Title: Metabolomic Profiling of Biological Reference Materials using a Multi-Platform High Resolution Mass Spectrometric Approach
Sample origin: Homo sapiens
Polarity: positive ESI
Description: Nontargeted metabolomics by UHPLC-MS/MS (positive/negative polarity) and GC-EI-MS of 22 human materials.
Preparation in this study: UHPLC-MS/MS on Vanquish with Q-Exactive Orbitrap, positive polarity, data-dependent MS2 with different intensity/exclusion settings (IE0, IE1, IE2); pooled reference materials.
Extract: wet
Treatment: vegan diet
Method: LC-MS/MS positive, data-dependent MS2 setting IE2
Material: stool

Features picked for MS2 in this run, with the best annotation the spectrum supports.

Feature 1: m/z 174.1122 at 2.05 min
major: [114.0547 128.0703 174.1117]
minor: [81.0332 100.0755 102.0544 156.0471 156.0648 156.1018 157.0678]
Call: Likely formula C8H15NO3 ([M+H]+, ion C8H16NO3+). (p = 0.90).
Peak assignments: 174.1117 precursor | 156.1018 C8H14NO2+ loss of H2O | 128.0703 C6H10NO2+ loss of C2H6O | 114.0547 C5H8NO2+ loss of C3H8O | 102.0544 C4H8NO2+ loss of C4H8O | 100.0755 C5H10NO+ loss of C3H6O2 | 81.0332 C5H5O+ loss of C3H11NO2

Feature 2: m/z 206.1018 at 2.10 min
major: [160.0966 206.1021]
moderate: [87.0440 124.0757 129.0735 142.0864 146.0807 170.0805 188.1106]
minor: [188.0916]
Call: Likely formula C8H15NO5 ([M+H]+, ion C8H16NO5+). Class: Carboxylic acids and derivatives. (p = 0.98).
Peak assignments: 206.1021 precursor | 188.0916 C8H14NO4+ loss of H2O | 170.0805 C8H12NO3+ loss of 2 H2O | 160.0966 C7H14NO3+ loss of CH2O2 | 146.0807 C6H12NO3+ loss of C2H4O2 | 142.0864 C7H12NO2+ loss of CH2O2 + H2O | 124.0757 C7H10NO+ loss of CH6O4 | 87.0440 C4H7O2+
Possible structures for C8H15NO5 [M+H]+ (probability): O=C(O)CCCNC(CCO)C(=O)O (in silico) 0.05 | CC(O)C(NCCCC(=O)O)C(=O)O (in silico) 0.05 | none of these 0.90

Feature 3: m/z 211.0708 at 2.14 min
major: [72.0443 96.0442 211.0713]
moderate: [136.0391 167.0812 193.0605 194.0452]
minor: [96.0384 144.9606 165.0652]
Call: Ion formula C9H11N2O4+; adduct and structure open. (p = 0.99).
Peak assignments: 211.0713 precursor | 194.0452 C9H8NO4+ loss of NH3 | 193.0605 C9H9N2O3+ loss of H2O | 167.0812 C8H11N2O2+ loss of CO2 | 165.0652 C8H9N2O2+ loss of CH2O2 | 136.0391 C7H6NO2+ loss of C2H5NO2 | 96.0442 C5H6NO+ | 72.0443 C3H6NO+

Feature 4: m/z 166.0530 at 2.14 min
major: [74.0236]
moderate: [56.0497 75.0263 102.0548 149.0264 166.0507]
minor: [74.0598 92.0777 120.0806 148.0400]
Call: C5H11NO3S, seen as [M+H]+. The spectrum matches Methionine sulfoxide, CS(=O)CCC(N)C(=O)O (MSI level 2).
Peak assignments: 149.0264 C5H9O3S+ loss of NH3 | 102.0548 C4H8NO2+ (*CCC(N)C(=O)O) | 74.0598 C3H8NO+ loss of C2H4O2S | 74.0236 C2H4NO2+ loss of C3H8OS | 56.0497 C3H6N+

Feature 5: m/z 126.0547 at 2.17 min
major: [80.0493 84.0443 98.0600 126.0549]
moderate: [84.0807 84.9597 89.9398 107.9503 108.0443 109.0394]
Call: Ion formula C6H8NO2+; adduct and structure open. (p = 0.95).
Peak assignments: 126.0549 precursor | 108.0443 C6H6NO+ loss of H2O | 98.0600 C5H8NO+ loss of CO | 84.0443 C4H6NO+ loss of C2H2O | 80.0493 C5H6N+ loss of CH2O2

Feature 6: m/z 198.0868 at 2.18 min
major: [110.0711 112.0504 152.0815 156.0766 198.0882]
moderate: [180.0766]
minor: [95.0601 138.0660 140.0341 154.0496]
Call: N-Acetylhistidine, C8H11N3O3, [M+H]+, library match (level 2). SMILES CC(=O)NC(Cc1cnc[nH]1)C(=O)O.
Peak assignments: 198.0882 precursor | 180.0766 C8H10N3O2+ loss of H2O | 156.0766 C6H10N3O2+ loss of C2H2O | 152.0815 C7H10N3O+ loss of CH2O2 | 110.0711 C5H8N3+ histidine immonium | 95.0601 C5H7N2+

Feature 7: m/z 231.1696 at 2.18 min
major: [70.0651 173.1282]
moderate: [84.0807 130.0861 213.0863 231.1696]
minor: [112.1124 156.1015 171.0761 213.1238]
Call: Likely formula C11H22N2O3 ([M+H]+, ion C11H23N2O3+). (p = 0.97).
Peak assignments: 231.1696 precursor | 173.1282 C8H17N2O2+ loss of C3H6O | 156.1015 C8H14NO2+ loss of C3H9NO | 130.0861 C6H12NO2+ | 84.0807 C5H10N+ | 70.0651 C4H8N+
Possible structures for C11H22N2O3 [M+H]+ (probability): CC(=O)CC(C)NCCCCC(N)C(=O)O 0.21 | CC(=O)CC(C)NC(CCCCN)C(=O)O 0.20 | none of these 0.59

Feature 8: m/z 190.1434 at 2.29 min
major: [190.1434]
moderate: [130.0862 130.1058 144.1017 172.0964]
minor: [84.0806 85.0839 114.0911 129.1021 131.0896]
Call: Ion formula C9H20NO3+; adduct and structure open. (p = 0.98).
Peak assignments: 190.1434 precursor | 144.1017 C7H14NO2+ loss of C2H6O | 130.0862 C6H12NO2+ loss of C3H8O | 114.0911 C6H12NO+ loss of C3H8O2 | 84.0806 C5H10N+

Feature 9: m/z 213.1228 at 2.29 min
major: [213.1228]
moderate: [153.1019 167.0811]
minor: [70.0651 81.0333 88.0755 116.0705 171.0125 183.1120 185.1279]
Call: Ion formula C10H17N2O3+; adduct and structure open. (p = 0.97).
Peak assignments: 213.1228 precursor | 185.1279 C9H17N2O2+ loss of CO | 183.1120 C9H15N2O2+ loss of CH2O | 167.0811 C8H11N2O2+ loss of C2H6O | 153.1019 C8H13N2O+ loss of C2H4O2 | 116.0705 C5H10NO2+ loss of C5H7NO | 88.0755 C4H10NO+ | 81.0333 C5H5O+ | 70.0651 C4H8N+
Possible structures for C10H16N2O3 [M+H]+ (probability): Pro-Pro, O=C(O)C1CCCN1C(=O)C1CCCN1 0.16 | none of these 0.84

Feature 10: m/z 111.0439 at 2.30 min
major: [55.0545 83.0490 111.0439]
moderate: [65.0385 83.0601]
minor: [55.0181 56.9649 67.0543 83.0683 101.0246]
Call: Ion formula C6H7O2+; adduct and structure open. (p = 1.00).
Peak assignments: 111.0439 precursor | 83.0490 C5H7O+ loss of CO | 67.0543 C5H7+ loss of CO2 | 65.0385 C5H5+ loss of CH2O2 | 55.0545 C4H7+ loss of C2O2 | 55.0181 C3H3O+ loss of C3H4O
Possible structures for C6H6O2 [M+H]+ (probability): Resorcinol, Oc1cccc(O)c1 0.22 | Hydroquinone, Oc1ccc(O)cc1 0.05 | none of these 0.73

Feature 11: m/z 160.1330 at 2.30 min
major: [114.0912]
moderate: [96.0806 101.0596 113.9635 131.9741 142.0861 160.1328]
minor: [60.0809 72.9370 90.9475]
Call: Ion formula C8H18NO2+; adduct and structure open. (p = 1.00).
Peak assignments: 160.1328 precursor | 114.0912 C6H12NO+ loss of C2H6O | 101.0596 C5H9O2+ loss of C3H9N | 96.0806 C6H10N+ loss of C2H8O2 | 60.0809 C3H10N+

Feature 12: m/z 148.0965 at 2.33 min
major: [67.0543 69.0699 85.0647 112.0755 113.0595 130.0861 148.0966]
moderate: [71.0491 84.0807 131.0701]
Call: Ion formula C6H14NO3+; adduct and structure open. (p = 1.00).
Peak assignments: 148.0966 precursor | 131.0701 C6H11O3+ loss of NH3 | 130.0861 C6H12NO2+ loss of H2O | 113.0595 C6H9O2+ loss of H2O + NH3 | 112.0755 C6H10NO+ loss of 2 H2O | 85.0647 C5H9O+ loss of CH5NO2 | 84.0807 C5H10N+ loss of CH2O2 + H2O | 71.0491 C4H7O+ loss of C2H7NO2 | 69.0699 C5H9+ loss of CH5NO3 | 67.0543 C5H7+ loss of CH7NO3

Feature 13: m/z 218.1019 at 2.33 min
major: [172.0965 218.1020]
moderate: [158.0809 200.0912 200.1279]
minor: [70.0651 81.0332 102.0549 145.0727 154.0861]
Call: Likely formula C9H15NO5 ([M+H]+, ion C9H16NO5+). Class: Carboxylic acids and derivatives. (p = 0.72).
Peak assignments: 218.1020 precursor | 200.0912 C9H14NO4+ loss of H2O | 172.0965 C8H14NO3+ loss of CH2O2 | 158.0809 C7H12NO3+ loss of C2H4O2 | 154.0861 C8H12NO2+ loss of CH2O2 + H2O | 102.0549 C4H8NO2+ | 81.0332 C5H5O+ | 70.0651 C4H8N+
Possible structures (probability): CC(C(=O)O)N1CC(O)C(O)C(O)C1CO as [M+H-H2O]+ 0.07 | O=C(O)C1CCC(O)C2C(O)C(O)CN12 as [M+H]+ 0.06 | none of these 0.87

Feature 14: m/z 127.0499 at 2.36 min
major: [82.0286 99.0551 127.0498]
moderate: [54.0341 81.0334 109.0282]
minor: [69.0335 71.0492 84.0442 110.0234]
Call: Likely formula C5H6N2O2 ([M+H]+, ion C5H7N2O2+). (p = 0.83).
Peak assignments: 127.0498 precursor | 110.0234 C5H4NO2+ loss of NH3 | 99.0551 C4H7N2O+ loss of CO | 84.0442 C4H6NO+ loss of HNCO | 82.0286 C4H4NO+ loss of CH3NO | 71.0492 C4H7O+ loss of CN2O | 69.0335 C4H5O+ loss of CH2N2O | 54.0341 C3H4N+ loss of C2H3NO2

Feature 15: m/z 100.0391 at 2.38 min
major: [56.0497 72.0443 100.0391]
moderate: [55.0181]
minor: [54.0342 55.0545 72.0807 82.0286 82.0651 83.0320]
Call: Likely formula C4H5NO2 ([M+H]+, ion C4H6NO2+). (p = 0.96).
Peak assignments: 100.0391 precursor | 82.0286 C4H4NO+ loss of H2O | 72.0443 C3H6NO+ loss of CO | 56.0497 C3H6N+ loss of CO2 | 55.0181 C3H3O+ loss of CH3NO | 54.0342 C3H4N+ loss of CH2O2
Possible structures for C4H5NO2 [M+H]+ (probability): Succinimide, O=C1CCC(=O)N1 0.17 | 5-iminooxolan-2-one, N=C1CCC(=O)O1 0.12 | none of these 0.71

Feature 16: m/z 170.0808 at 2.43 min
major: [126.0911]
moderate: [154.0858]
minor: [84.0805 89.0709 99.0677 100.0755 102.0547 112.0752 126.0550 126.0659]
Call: Ion formula C8H12NO3+; adduct and structure open. (p = 0.96).
Peak assignments: 126.0911 C7H12NO+ loss of CO2 | 126.0550 C6H8NO2+ loss of C2H4O | 112.0752 C6H10NO+ loss of C2H2O2 | 102.0547 C4H8NO2+ loss of C4H4O | 100.0755 C5H10NO+ loss of C3H2O2 | 84.0805 C5H10N+ loss of C3H2O3

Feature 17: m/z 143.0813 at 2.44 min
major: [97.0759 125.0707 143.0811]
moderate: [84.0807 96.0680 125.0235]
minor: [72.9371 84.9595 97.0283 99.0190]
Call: Likely formula C6H10N2O2 ([M+H]+, ion C6H11N2O2+). (p = 0.82).
Peak assignments: 143.0811 precursor | 125.0707 C6H9N2O+ loss of H2O | 99.0190 C3H3N2O2+ loss of C3H8 | 97.0759 C5H9N2+ loss of CH2O2 | 97.0283 C5H5O2+ loss of CH6N2 | 84.0807 C5H10N+ loss of CHNO2

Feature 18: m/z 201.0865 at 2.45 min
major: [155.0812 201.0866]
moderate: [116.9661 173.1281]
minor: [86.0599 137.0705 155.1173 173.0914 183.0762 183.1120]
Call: Ion formula C8H13N2O4+; adduct and structure open. (p = 1.00).
Peak assignments: 201.0866 precursor | 183.0762 C8H11N2O3+ loss of H2O | 173.0914 C7H13N2O3+ loss of CO | 155.0812 C7H11N2O2+ loss of CH2O2 | 137.0705 C7H9N2O+ loss of CH2O2 + H2O | 86.0599 C4H8NO+

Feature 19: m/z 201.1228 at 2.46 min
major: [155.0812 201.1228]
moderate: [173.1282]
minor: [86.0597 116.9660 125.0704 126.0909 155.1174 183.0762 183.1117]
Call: Ion formula C9H17N2O3+; adduct and structure open. (p = 0.96).
Peak assignments: 201.1228 precursor | 183.1117 C9H15N2O2+ loss of H2O | 173.1282 C8H17N2O2+ loss of CO | 155.1174 C8H15N2O+ loss of CH2O2 | 155.0812 C7H11N2O2+ loss of C2H6O | 126.0909 C7H12NO+ loss of C2H5NO2 | 125.0704 C6H9N2O+ loss of C3H8O2 | 86.0597 C4H8NO+

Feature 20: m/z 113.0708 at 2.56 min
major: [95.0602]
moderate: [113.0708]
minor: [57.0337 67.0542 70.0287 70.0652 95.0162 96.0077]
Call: Likely formula C5H8N2O ([M+H]+, ion C5H9N2O+). Class: Azoles. (p = 0.95).
Peak assignments: 113.0708 precursor | 95.0602 C5H7N2+ loss of H2O | 70.0287 C3H4NO+ loss of C2H5N
Possible structures for C5H8N2O [M+H]+ (probability): OCCc1c[nH]cn1 0.25 | none of these 0.75
